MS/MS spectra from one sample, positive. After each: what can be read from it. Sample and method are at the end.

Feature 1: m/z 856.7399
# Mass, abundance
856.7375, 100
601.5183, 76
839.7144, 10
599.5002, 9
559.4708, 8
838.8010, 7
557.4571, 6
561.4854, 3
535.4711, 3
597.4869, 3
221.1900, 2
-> Ion C54H98NO6+; neutral C54H94O6, RDBE 8; structure open. It comes off at 602 s.
Annotated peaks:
  856.7375: precursor
  839.7144: C54H95O6+ (NH3 lost)
  601.5183: C39H69O4+
  599.5002: C39H67O4+
  561.4854: C36H65O4+
  559.4708: C36H63O4+
  557.4571: C36H61O4+
  535.4711: C34H63O4+

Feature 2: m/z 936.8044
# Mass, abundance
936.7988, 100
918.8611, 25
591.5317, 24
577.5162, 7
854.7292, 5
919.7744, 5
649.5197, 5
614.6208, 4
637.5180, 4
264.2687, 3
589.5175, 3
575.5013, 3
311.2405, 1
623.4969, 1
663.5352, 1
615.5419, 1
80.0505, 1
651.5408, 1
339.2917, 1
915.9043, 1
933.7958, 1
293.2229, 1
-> Lipid: TG 57:7 (C60H102O6, [M+NH4]+). Sum composition; the individual chains are not resolved. It comes off at 628 s.
Annotated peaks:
  936.7988: precursor
  919.7744: C60H103O6+ (NH3 lost)
  854.7292: C54H96NO6+ (C6H10 lost)
  663.5352: C44H71O4+
  649.5197: C43H69O4+
  637.5180: C42H69O4+
  614.6208: C42H80NO+
  591.5317: C38H71O4+
  589.5175: C38H69O4+
  577.5162: C37H69O4+
  575.5013: C37H67O4+
  264.2687: C18H34N+

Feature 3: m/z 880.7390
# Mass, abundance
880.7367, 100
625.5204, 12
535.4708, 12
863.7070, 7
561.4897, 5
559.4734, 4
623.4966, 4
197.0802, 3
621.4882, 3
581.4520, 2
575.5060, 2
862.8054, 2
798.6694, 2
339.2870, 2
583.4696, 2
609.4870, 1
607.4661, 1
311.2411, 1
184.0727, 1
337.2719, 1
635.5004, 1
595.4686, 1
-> Composition C56H98NO6+; not identified further. (p = 0.97). It comes off at 597 s.
Annotated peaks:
  880.7367: precursor
  798.6694: C51H90O6+•
  635.5004: C42H67O4+
  625.5204: C41H69O4+
  623.4966: C40H65NO4+•
  621.4882: C41H65O4+
  609.4870: C40H65O4+
  583.4696: C38H63O4+
  575.5060: C37H67O4+
  561.4897: C36H65O4+
  559.4734: C36H63O4+
  535.4708: C34H63O4+
  197.0802: C10H13O4+

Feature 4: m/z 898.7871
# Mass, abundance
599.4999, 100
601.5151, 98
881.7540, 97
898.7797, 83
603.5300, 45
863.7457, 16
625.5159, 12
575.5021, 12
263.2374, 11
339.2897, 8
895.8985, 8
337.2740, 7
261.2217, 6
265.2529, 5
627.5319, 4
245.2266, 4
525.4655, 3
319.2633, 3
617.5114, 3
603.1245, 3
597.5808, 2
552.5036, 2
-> Precursor ion composition C57H104NO6+; no structure assigned. It comes off at 617 s.
Annotated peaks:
  898.7797: precursor
  863.7457: C57H99O5+ (H2O + NH3 lost)
  625.5159: C41H69O4+
  575.5021: C37H67O4+
  339.2897: C21H39O3+
  337.2740: C21H37O3+
  265.2529: C18H33O+
  263.2374: C18H31O+
  261.2217: C18H29O+

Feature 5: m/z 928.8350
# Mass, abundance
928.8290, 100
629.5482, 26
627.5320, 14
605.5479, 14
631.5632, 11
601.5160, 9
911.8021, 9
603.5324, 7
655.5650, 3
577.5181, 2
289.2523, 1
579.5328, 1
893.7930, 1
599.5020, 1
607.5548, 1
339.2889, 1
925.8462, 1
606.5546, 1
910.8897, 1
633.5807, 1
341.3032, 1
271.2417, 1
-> [M+NH4]+ of TG 56:4, C59H106O6 (rule-based lipid annotation). It comes off at 647 s.
Annotated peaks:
  928.8290: precursor
  911.8021: C59H107O6+ (NH3 lost)
  893.7930: C59H105O5+ (H2O + NH3 lost)
  655.5650: C43H75O4+
  631.5632: C41H75O4+
  629.5482: C41H73O4+
  627.5320: C41H71O4+
  605.5479: C39H73O4+
  603.5324: C39H71O4+
  601.5160: C39H69O4+
  579.5328: C37H71O4+
  577.5181: C37H69O4+
  289.2523: C20H33O+

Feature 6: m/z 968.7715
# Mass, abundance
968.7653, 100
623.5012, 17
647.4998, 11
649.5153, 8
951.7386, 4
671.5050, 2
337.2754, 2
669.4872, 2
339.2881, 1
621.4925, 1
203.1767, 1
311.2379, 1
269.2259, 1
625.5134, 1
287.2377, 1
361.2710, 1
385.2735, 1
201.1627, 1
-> Lipid: TG 60:12 (C63H98O6, [M+NH4]+). It comes off at 596 s.
Annotated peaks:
  968.7653: precursor
  951.7386: C63H99O6+ (NH3 lost)
  671.5050: C45H67O4+
  669.4872: C45H65O4+
  647.4998: C43H67O4+
  623.5012: C41H67O4+
  339.2881: C21H39O3+
  337.2754: C21H37O3+

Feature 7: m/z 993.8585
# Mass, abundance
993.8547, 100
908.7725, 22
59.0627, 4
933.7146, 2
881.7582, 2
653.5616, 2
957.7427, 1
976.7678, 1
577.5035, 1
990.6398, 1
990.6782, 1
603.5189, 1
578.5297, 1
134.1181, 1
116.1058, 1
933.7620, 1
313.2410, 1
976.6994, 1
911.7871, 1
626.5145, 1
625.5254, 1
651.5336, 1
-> Composition C63H113N2O6+; not identified further. Another ion of the same compound would help confirm this. (p = 0.98). It comes off at 639 s.
Annotated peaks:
  993.8547: precursor
  908.7725: C58H102NO6+ (C5H11N lost)
  881.7582: C57H101O6+
  653.5616: C42H73N2O3+
  603.5189: C42H67O2+
  578.5297: C40H68NO+
  577.5035: C40H65O2+
  134.1181: C6H16NO2+

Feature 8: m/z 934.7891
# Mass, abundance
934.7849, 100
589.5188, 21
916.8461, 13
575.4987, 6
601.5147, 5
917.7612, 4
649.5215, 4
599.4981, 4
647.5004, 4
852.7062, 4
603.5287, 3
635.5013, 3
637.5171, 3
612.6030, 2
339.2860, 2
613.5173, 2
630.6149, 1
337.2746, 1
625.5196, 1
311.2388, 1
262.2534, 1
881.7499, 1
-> Lipid: TG 57:8 (C60H100O6, [M+NH4]+). Sum composition; the individual chains are not resolved. It comes off at 618 s.
Annotated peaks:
  934.7849: precursor
  917.7612: C60H101O6+ (NH3 lost)
  852.7062: C54H94NO6+ (C6H10 lost)
  649.5215: C43H69O4+
  647.5004: C43H67O4+
  637.5171: C42H69O4+
  635.5013: C42H67O4+
  630.6149: C42H80NO2+
  625.5196: C41H69O4+
  613.5173: C40H69O4+
  589.5188: C38H69O4+
  337.2746: C21H37O3+
  311.2388: C22H31O+
  262.2534: C18H32N+

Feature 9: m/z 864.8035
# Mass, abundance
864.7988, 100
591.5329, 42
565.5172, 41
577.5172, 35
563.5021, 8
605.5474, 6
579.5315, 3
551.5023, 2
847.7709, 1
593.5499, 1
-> [M+NH4]+ of TG 51:1, C54H102O6 (rule-based lipid annotation). It comes off at 646 s.
Annotated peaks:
  864.7988: precursor
  605.5474: C39H73O4+
  591.5329: C38H71O4+
  579.5315: C37H71O4+
  577.5172: C37H69O4+
  565.5172: C36H69O4+
  563.5021: C36H67O4+
  551.5023: C35H67O4+

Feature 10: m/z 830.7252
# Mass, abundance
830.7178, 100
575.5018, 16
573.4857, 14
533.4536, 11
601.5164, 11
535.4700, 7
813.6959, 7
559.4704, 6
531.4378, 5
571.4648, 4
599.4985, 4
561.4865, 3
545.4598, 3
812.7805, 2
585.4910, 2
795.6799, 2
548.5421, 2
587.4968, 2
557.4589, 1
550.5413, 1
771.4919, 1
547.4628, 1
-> Formula only (level 4): ion C52H96NO6+; adduct uncertain. It comes off at 595 s.
Annotated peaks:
  830.7178: precursor
  813.6959: C52H93O6+ (NH3 lost)
  601.5164: C39H69O4+
  585.4910: C38H65O4+
  575.5018: C37H67O4+
  573.4857: C37H65O4+
  571.4648: C36H61NO4+•
  561.4865: C36H65O4+
  559.4704: C36H63O4+
  557.4589: C36H61O4+
  548.5421: C36H70NO2+
  545.4598: C35H61O4+
  535.4700: C34H63O4+
  533.4536: C34H61O4+

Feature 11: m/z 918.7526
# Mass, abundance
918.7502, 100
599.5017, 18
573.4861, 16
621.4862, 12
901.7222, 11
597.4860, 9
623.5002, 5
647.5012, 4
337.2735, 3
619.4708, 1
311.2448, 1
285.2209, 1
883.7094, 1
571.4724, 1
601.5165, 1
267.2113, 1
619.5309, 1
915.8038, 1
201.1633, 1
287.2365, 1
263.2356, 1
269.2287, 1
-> Composition C59H100NO6+; not identified further. (p = 0.99). It comes off at 592 s.
Annotated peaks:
  918.7502: precursor
  647.5012: C43H67O4+
  623.5002: C41H67O4+
  621.4862: C41H65O4+
  619.5309: C39H71O5+
  619.4708: C41H63O4+
  601.5165: C39H69O4+
  599.5017: C39H67O4+
  597.4860: C39H65O4+
  573.4861: C37H65O4+
  571.4724: C37H63O4+
  337.2735: C21H37O3+
  285.2209: C20H29O+
  267.2113: C20H27+

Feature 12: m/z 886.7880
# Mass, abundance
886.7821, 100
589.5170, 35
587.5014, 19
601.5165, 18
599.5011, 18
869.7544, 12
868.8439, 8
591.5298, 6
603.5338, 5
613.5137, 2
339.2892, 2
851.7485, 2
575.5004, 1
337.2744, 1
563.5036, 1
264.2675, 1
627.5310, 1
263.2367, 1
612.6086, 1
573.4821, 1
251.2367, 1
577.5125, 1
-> Composition C56H104NO6+; not identified further. (p = 1.00). It comes off at 625 s.
Annotated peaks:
  886.7821: precursor
  851.7485: C56H99O5+ (H2O + NH3 lost)
  603.5338: C39H71O4+
  601.5165: C39H69O4+
  599.5011: C39H67O4+
  589.5170: C38H69O4+
  587.5014: C38H67O4+
  575.5004: C37H67O4+
  339.2892: C21H39O3+

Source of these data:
Sample origin: Homo sapiens
Method: positive mode QTOF
Clinical group: healthy control
Material: fasted plasma
Data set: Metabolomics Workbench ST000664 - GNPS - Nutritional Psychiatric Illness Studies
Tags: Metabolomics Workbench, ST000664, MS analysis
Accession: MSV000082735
